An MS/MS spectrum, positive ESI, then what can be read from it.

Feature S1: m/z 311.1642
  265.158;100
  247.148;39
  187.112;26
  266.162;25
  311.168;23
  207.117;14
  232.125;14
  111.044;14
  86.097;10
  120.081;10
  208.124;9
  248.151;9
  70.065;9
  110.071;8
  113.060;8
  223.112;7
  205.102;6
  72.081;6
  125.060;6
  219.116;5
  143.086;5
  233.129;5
The ion is best explained as C20H23O3+. Eluted at 1.9 min.

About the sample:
Source: Mus musculus
Instrument: Q-Exactive
Preparation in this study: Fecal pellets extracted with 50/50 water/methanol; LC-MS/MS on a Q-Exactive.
Latitude and longitude as deposited: 32.84 N, 117.26 W
Extract: 50/50 water/methanol
Material: feces
Genotype: LDLR knockout
Setting: In chamber
Cage: 10
Treatment: intermittent hypoxia (IHH)
Medium: high-fat diet
Dose: 4 weeks
Time: collection 5
Data set: Mouse Fecal Metabolites
